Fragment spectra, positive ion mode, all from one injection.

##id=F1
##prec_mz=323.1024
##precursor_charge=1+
323.1021/100 (precursor)
295.0705/2
249.0655/79 (C15H9N2O2+)
120.0444/15 (C7H6NO+)
ID: Ion C18H15N2O4+, likely [M+H]+ of C18H14N2O4; structure open. RT = 617 s

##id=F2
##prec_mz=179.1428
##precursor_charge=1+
179.1427/100 (precursor)
161.1323/47 (C12H17+)
161.0963/4
161.0592/4
155.9746/35
147.0439/4
140.9509/5
137.9639/4
135.1167/14 (C10H15+)
133.1010/12 (C10H13+)
121.1012/9 (C9H13+)
119.0855/13 (C9H11+)
107.0856/7 (C8H11+)
105.0698/6 (C8H9+)
95.0859/15 (C7H11+)
93.0701/6 (C7H9+)
81.0702/15 (C6H9+)
79.0544/4 (C6H7+)
ID: Ion formula C12H19O+; adduct and structure open. RT = 645 s

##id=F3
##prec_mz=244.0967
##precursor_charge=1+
244.0964/100 (precursor)
186.0907/3
150.0548/94 (C8H8NO2+)
122.0601/30 (C7H8NO+)
108.0445/26 (C6H6NO+)
80.0500/6 (C5H6N+)
ID: Ion C14H14NO3+, likely [M+H]+ of C14H13NO3; structure open. RT = 575 s

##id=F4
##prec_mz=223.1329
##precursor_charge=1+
187.1116/30 (C13H15O+)
177.1272/17 (C12H17O+)
169.1011/17 (C13H13+)
159.1167/32 (C12H15+)
149.1323/16 (C11H17+)
149.0232/39
145.0647/25 (C10H9O+)
135.1167/36 (C10H15+)
123.0805/44 (C8H11O+)
121.0648/17 (C8H9O+)
107.0494/34 (C7H7O+)
95.0859/36 (C7H11+)
95.0495/22 (C6H7O+)
93.0702/31 (C7H9+)
81.0703/68 (C6H9+)
81.0340/100 (C5H5O+)
79.0547/15 (C6H7+)
67.0548/45 (C5H7+)
ID: Ion formula C13H19O3+; adduct and structure open. RT = 657 s

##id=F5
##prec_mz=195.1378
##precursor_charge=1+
195.1378/100 (precursor)
177.1271/31 (C12H17O+)
159.1167/36 (C12H15+)
149.1324/45 (C11H17+)
135.1167/44 (C10H15+)
133.1010/46 (C10H13+)
133.0857/19
121.1010/16 (C9H13+)
121.0649/19 (C8H9O+)
117.0700/17 (C9H9+)
107.0857/26 (C8H11+)
95.0859/26 (C7H11+)
93.0702/52 (C7H9+)
89.0601/51
81.0703/80 (C6H9+)
81.0339/29 (C5H5O+)
79.0547/19 (C6H7+)
67.0548/48 (C5H7+)
ID: Ion formula C12H19O2+; adduct and structure open. RT = 597 s

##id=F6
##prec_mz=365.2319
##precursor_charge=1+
365.2321/80 (precursor)
347.2215/87 (C21H31O4+)
273.1847/100 (C18H25O2+)
255.1738/16 (C18H23O+)
217.1586/27 (C15H21O+)
201.1277/16 (C14H17O+)
199.1482/13 (C15H19+)
157.1006/13 (C12H13+)
147.0803/22 (C10H11O+)
145.1010/15 (C11H13+)
135.0803/11 (C9H11O+)
131.0853/12 (C10H11+)
131.0705/13 (C6H11O3+)
119.0857/13 (C9H11+)
117.0702/12 (C9H9+)
109.0650/17 (C7H9O+)
105.0700/10 (C8H9+)
57.0341/18 (C3H5O+)
ID: Ion formula C21H33O5+; adduct and structure open. RT = 649 s

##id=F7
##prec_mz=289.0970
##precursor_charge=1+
289.0966/100 (precursor)
271.1684/1
271.0862/10 (C18H11N2O+)
261.1019/26 (C17H13N2O+)
243.0912/1
160.0393/3 (C9H6NO2+)
159.0803/1
130.0651/22 (C9H8N+)
ID: Ion C18H13N2O2+, likely [M+H]+ of C18H12N2O2; structure open. RT = 657 s

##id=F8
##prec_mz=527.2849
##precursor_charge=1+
365.2317/100 (C21H33O5+)
347.2213/94 (C21H31O4+)
273.1842/63 (C18H25O2+)
255.1728/8
245.1378/5 (C12H21O5+)
227.1279/5 (C12H19O4+)
217.1583/11 (C15H21O+)
201.1015/7
189.1120/5 (C9H17O4+)
157.1009/6 (C12H13+)
147.0801/10 (C10H11O+)
145.1008/7 (C11H13+)
131.0855/7 (C10H11+)
121.1011/5 (C9H13+)
119.0853/7 (C9H11+)
117.0699/9 (C9H9+)
67.0548/6 (C5H7+)
57.0341/8 (C3H5O+)
ID: Ion formula C27H43O10+; adduct and structure open. RT = 586 s

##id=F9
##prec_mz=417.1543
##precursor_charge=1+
417.1536/100 (precursor)
399.1423/4
387.1422/12
385.1259/6
357.1333/3
263.0910/14 (C14H15O5+)
235.0958/9 (C13H15O4+)
233.0806/16 (C13H13O4+)
219.1014/3
209.0808/3 (C11H13O4+)
205.0854/5 (C12H13O3+)
195.0657/4 (C10H11O4+)
191.0700/75 (C11H11O3+)
181.0492/56 (C9H9O4+)
173.0597/14 (C11H9O2+)
167.0701/79 (C9H11O3+)
163.0751/4 (C10H11O2+)
131.0490/5 (C9H7O+)
ID: Ion formula C22H25O8+; adduct and structure open. Class: Furanoid lignans. RT = 563 s

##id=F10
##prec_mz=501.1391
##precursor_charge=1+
293.1014/19 (C15H17O6+)
275.0906/7 (C15H15O5+)
209.0442/100 (C10H9O5+)
149.0596/22 (C9H9O2+)
131.0491/89 (C9H7O+)
127.0388/3
103.0544/2
97.0286/3
ID: Ion formula C25H25O11+; adduct and structure open. RT = 584 s

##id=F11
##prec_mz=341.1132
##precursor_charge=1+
341.1085/20
323.1016/7
308.9641/3
295.1042/3
295.0712/83 (C16H11N2O4+)
277.0604/100 (C16H9N2O3+)
249.0657/26 (C15H9N2O2+)
166.0110/3
148.0391/8 (C8H6NO2+)
116.0709/20 (C5H10NO2+)
107.0862/5 (C8H11+)
95.9128/4
83.0609/5 (C4H7N2+)
ID: Ion C18H17N2O5+, likely [M+H]+ of C18H16N2O5; structure open. RT = 688 s

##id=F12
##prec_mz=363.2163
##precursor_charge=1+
363.2162/100 (precursor)
327.0789/5
325.0820/5
289.1794/38 (C18H25O3+)
271.1688/12 (C18H23O2+)
233.1534/12 (C15H21O2+)
189.1121/8 (C9H17O4+)
159.0804/14 (C11H11O+)
153.0909/9 (C9H13O2+)
135.0804/8 (C9H11O+)
125.0962/10 (C8H13O+)
109.1014/8 (C8H13+)
107.0858/7 (C8H11+)
97.1016/8 (C7H13+)
79.0549/5 (C6H7+)
67.0548/11 (C5H7+)
57.0342/10 (C3H5O+)
55.0550/6 (C4H7+)
ID: Ion formula C21H31O5+; adduct and structure open. RT = 687 s

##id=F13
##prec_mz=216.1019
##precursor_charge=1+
216.1015/13 (precursor)
199.0529/9
188.1068/61 (C12H14NO+)
121.0649/100 (C8H9O+)
68.0502/2
ID: Ion C13H14NO2+, likely [M+H]+ of C13H13NO2; structure open. RT = 607 s.
Candidates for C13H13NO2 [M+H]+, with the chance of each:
- O=Cc1cccn1CCc1ccc(O)cc1 (in silico), p=0.21
- something else, p=0.79

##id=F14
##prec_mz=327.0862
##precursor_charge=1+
327.0858/100 (precursor)
309.2036/2
309.1623/2
309.0749/4 (C18H13O5+)
294.0521/2
291.1945/7
273.1837/5
221.0444/4 (C11H9O5+)
209.0441/13 (C10H9O5+)
208.0364/5 (C10H8O5+•)
207.0284/11 (C10H7O5+)
133.0862/3
119.0492/36 (C8H7O+)
107.0857/2
98.9843/2
95.0856/2
91.0546/36 (C7H7+)
89.0600/5
ID: Ion C18H15O6+, likely [M+H]+ of C18H14O6; structure open. RT = 621 s

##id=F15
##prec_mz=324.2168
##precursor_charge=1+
307.1900/85 (C18H27O4+)
289.1794/100 (C18H25O3+)
271.1693/32 (C18H23O2+)
253.1586/6 (C18H21O+)
247.1680/13
243.1753/4
233.1535/7 (C15H21O2+)
225.1629/5 (C17H21+)
215.1435/20 (C15H19O+)
177.1266/5 (C12H17O+)
173.0959/4 (C12H13O+)
161.0961/8 (C11H13O+)
159.1167/5 (C12H15+)
159.0804/9 (C11H11O+)
135.0802/5 (C9H11O+)
131.0852/4 (C10H11+)
67.0548/4 (C5H7+)
57.0341/6 (C3H5O+)
ID: Ion C18H30NO4+, likely [M+NH4]+ of C18H26O4; structure open. RT = 678 s

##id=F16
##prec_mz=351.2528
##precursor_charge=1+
351.2523/100 (precursor)
259.2053/47 (C18H27O+)
241.1947/13 (C18H25+)
231.2108/4 (C17H27+)
175.1477/5 (C13H19+)
161.1324/11 (C12H17+)
159.1167/5 (C12H15+)
149.1324/9 (C11H17+)
147.1165/12 (C11H15+)
145.1008/5 (C11H13+)
135.1167/11 (C10H15+)
133.1012/9 (C10H13+)
121.1016/8 (C9H13+)
119.0854/6 (C9H11+)
107.0856/5 (C8H11+)
95.0857/5 (C7H11+)
93.0702/7 (C7H9+)
81.0702/5 (C6H9+)
ID: Ion formula C21H35O4+; adduct and structure open. RT = 711 s

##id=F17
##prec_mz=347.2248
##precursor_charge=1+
347.2243/93 (precursor)
329.2139/100 (C18H33O3S+)
329.1749/6
311.2038/4 (C18H31O2S+)
293.1908/4
273.1841/7
183.0838/8 (C10H15OS+)
165.0737/4
155.0887/4
147.1168/4 (C11H15+)
141.0726/3
133.0681/4 (C6H13OS+)
115.0577/8 (C6H11S+)
107.0858/4
97.0110/8 (C5H5S+)
95.0859/4 (C7H11+)
81.0705/3
67.0547/4
ID: Ion formula probably C18H35O4S+. RT = 678 s

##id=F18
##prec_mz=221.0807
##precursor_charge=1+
221.0805/100 (precursor)
206.0570/14 (C11H10O4+•)
203.1430/1
193.0857/18 (C11H13O3+)
191.0704/2 (C11H11O3+)
191.0336/5 (C10H7O4+)
190.0622/23 (C11H10O3+•)
189.0545/3 (C11H9O3+)
178.0619/4 (C10H10O3+•)
163.0745/1 (C10H11O2+)
162.0676/4 (C10H10O2+•)
161.1329/1
161.0593/1 (C10H9O2+)
156.9692/1
119.0852/1
95.0492/1
93.0702/1
81.0702/1
ID: 3,4,5-Trimethoxycinnamic acid, C12H14O5, [M+H-H2O]+, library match (level 2). SMILES COc1cc(C=CC(=O)O)cc(OC)c1OC. Belongs to Phenylpropanoids and polyketides / Cinnamic acids and derivatives. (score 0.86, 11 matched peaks). RT = 566 s

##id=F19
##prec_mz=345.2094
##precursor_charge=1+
345.2085/76 (precursor)
328.2034/3
327.1983/100 (C18H31O3S+)
309.1876/4 (C18H29O2S+)
309.0676/3
147.1162/3
139.0575/3
127.0572/3
121.1010/3
111.0263/2
105.0372/3
97.0652/3
95.0857/5 (C7H11+)
93.0701/4
87.0267/16 (C4H7S+)
81.0701/5 (C6H9+)
69.0705/7 (C5H9+)
67.0547/3
ID: Formula C18H32O4S ([M+H]+), rings plus double bonds: 3. No structure assigned. RT = 636 s

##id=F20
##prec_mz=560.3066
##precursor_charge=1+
451.2318/3
381.2264/26 (C21H33O6+)
363.2160/100 (C21H31O5+)
289.1792/28 (C18H25O3+)
271.1689/8 (C18H23O2+)
253.1580/2
233.1538/8 (C15H21O2+)
227.1273/3
215.1419/2
189.1117/4 (C9H17O4+)
171.1015/3
159.0804/11 (C11H11O+)
125.0959/4
109.1015/2
107.0855/2
57.0341/3
ID: Ion C27H46NO11+, likely [M+NH4]+ of C27H42O11; structure open. RT = 616 s

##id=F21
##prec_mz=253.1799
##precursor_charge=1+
235.1688/77 (C15H23O2+)
217.1588/28 (C15H21O+)
199.1486/27 (C15H19+)
189.1634/26 (C14H21+)
135.1164/32 (C10H15+)
133.1010/41 (C10H13+)
131.0855/28 (C10H11+)
121.1011/100 (C9H13+)
119.0855/37 (C9H11+)
109.1013/21 (C8H13+)
107.0857/78 (C8H11+)
95.0859/38 (C7H11+)
93.0702/93 (C7H9+)
91.0546/27 (C7H7+)
83.0858/20 (C6H11+)
81.0703/51 (C6H9+)
79.0547/38 (C6H7+)
67.0548/42 (C5H7+)
ID: Ion formula C15H25O3+; adduct and structure open. RT = 599 s

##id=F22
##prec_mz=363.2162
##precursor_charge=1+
363.2160/100 (precursor)
289.1792/34 (C18H25O3+)
271.1686/12 (C18H23O2+)
233.1532/11 (C15H21O2+)
215.1431/6 (C15H19O+)
189.1123/8 (C9H17O4+)
163.0751/5 (C10H11O2+)
159.0801/11 (C11H11O+)
153.0913/5 (C9H13O2+)
135.0803/8 (C9H11O+)
125.0960/8 (C8H13O+)
109.1012/5 (C8H13+)
107.0855/7 (C8H11+)
97.1014/9 (C7H13+)
81.0704/4 (C6H9+)
79.0546/5 (C6H7+)
67.0548/11 (C5H7+)
57.0341/13 (C3H5O+)
ID: Ion formula C21H31O5+; adduct and structure open. RT = 616 s

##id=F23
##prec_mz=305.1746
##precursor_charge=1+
305.1750/63 (precursor)
287.1639/35 (C18H23O3+)
269.1537/3
259.1689/5 (C17H23O2+)
245.1532/4 (C16H21O2+)
241.1586/6 (C17H21O+)
231.1377/100 (C15H19O2+)
191.0701/12 (C11H11O3+)
189.0900/3
163.0749/3
149.0595/17 (C9H9O2+)
137.0958/5 (C9H13O+)
133.0646/5 (C9H9O+)
119.0848/3
109.0649/5 (C7H9O+)
107.0485/3
95.0850/3
57.0334/7 (C3H5O+)
ID: Ion formula C18H25O4+; adduct and structure open. RT = 674 s

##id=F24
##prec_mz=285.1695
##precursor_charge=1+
285.1692/100 (precursor)
267.1587/18 (C15H23O4+)
249.1483/10 (C15H21O3+)
231.1376/9 (C15H19O2+)
221.1536/11 (C14H21O2+)
207.1379/9 (C13H19O2+)
203.1429/9 (C14H19O+)
189.1267/5 (C13H17O+)
185.1317/7 (C14H17+)
179.1427/6 (C12H19O+)
171.1165/7 (C13H15+)
161.1323/26 (C12H17+)
123.1168/5 (C9H15+)
119.0858/7 (C9H11+)
109.1013/8 (C8H13+)
105.0701/5 (C8H9+)
95.0858/9 (C7H11+)
81.0703/8 (C6H9+)
ID: Ion formula C15H25O5+; adduct and structure open. RT = 617 s

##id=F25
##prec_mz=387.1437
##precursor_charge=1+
387.1429/100 (precursor)
357.1327/13 (C20H21O6+)
355.1170/3 (C20H19O6+)
344.0805/1
337.1081/2
327.1198/1
263.0912/5 (C14H15O5+)
235.0957/6 (C13H15O4+)
233.0813/2 (C13H13O4+)
209.0797/2
203.0702/2 (C12H11O3+)
191.0700/49 (C11H11O3+)
181.0496/14 (C9H9O4+)
173.0596/2 (C11H9O2+)
167.0698/8 (C9H11O3+)
151.0388/20 (C8H7O3+)
137.0596/49 (C8H9O2+)
131.0492/5 (C9H7O+)
ID: Ion formula C21H23O7+; adduct and structure open. RT = 572 s

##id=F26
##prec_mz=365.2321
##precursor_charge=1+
365.2321/59 (precursor)
347.2213/100 (C21H31O4+)
273.1843/85 (C18H25O2+)
255.1740/18 (C18H23O+)
217.1586/39 (C15H21O+)
201.1273/19 (C14H17O+)
199.1475/18 (C15H19+)
161.0958/12 (C11H13O+)
157.1011/24 (C12H13+)
147.0804/27 (C10H11O+)
145.1010/24 (C11H13+)
131.0854/16 (C10H11+)
131.0703/16 (C6H11O3+)
119.0858/15 (C9H11+)
117.0699/18 (C9H9+)
109.0650/18 (C7H9O+)
91.0546/14 (C7H7+)
57.0342/31 (C3H5O+)
ID: Ion formula C21H33O5+; adduct and structure open. RT = 587 s

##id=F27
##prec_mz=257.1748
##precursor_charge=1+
257.1729/46 (precursor)
239.1628/5
221.1533/100 (C14H21O2+)
203.1427/19 (C14H19O+)
193.1572/4
185.1326/9 (C14H17+)
175.1477/14 (C13H19+)
161.1314/3
159.1161/3
145.1001/3
137.0960/6 (C9H13O+)
123.0797/5 (C8H11O+)
121.1009/3
119.0855/10 (C9H11+)
95.0855/3
93.0700/8 (C7H9+)
68.8795/3
67.0544/4
ID: Ion formula C14H25O4+; adduct and structure open. RT = 663 s

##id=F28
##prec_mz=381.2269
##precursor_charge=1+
363.2160/100 (C21H31O5+)
289.1793/50 (C18H25O3+)
271.1691/14 (C18H23O2+)
253.1578/4 (C18H21O+)
233.1536/13 (C15H21O2+)
215.1426/4 (C15H19O+)
189.1116/5 (C9H17O4+)
159.0803/19 (C11H11O+)
153.0909/4 (C9H13O2+)
137.0961/5 (C9H13O+)
135.0805/7 (C9H11O+)
125.0963/7 (C8H13O+)
109.1013/5 (C8H13+)
107.0856/5 (C8H11+)
97.1014/6 (C7H13+)
79.0546/4 (C6H7+)
67.0547/8 (C5H7+)
57.0342/8 (C3H5O+)
ID: Ion formula C21H33O6+; adduct and structure open. RT = 616 s

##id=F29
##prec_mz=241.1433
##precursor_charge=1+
241.1427/100 (precursor)
223.1322/13 (C13H19O3+)
205.1211/8
195.1374/16 (C12H19O2+)
187.1116/15 (C13H15O+)
181.1012/9
177.1270/17 (C12H17O+)
159.1168/8 (C12H15+)
149.1327/23 (C11H17+)
135.1169/8 (C10H15+)
123.0802/6 (C8H11O+)
117.0705/6 (C9H9+)
109.1015/11 (C8H13+)
107.0492/6 (C7H7O+)
95.0857/7 (C7H11+)
95.0494/6 (C6H7O+)
93.0703/9 (C7H9+)
81.0701/8 (C6H9+)
ID: Ion C13H21O4+, likely [M+H]+ of C13H20O4; structure open. RT = 597 s

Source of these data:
Organism: Solanum
Acquired on: Q Exactive Plus
Preparation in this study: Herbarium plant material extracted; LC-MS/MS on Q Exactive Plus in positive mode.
Method: positive mode, Q Exactive Plus
Material: herbarium plant specimen
Study: RFA Herbarium Solanum samples 2018
MassIVE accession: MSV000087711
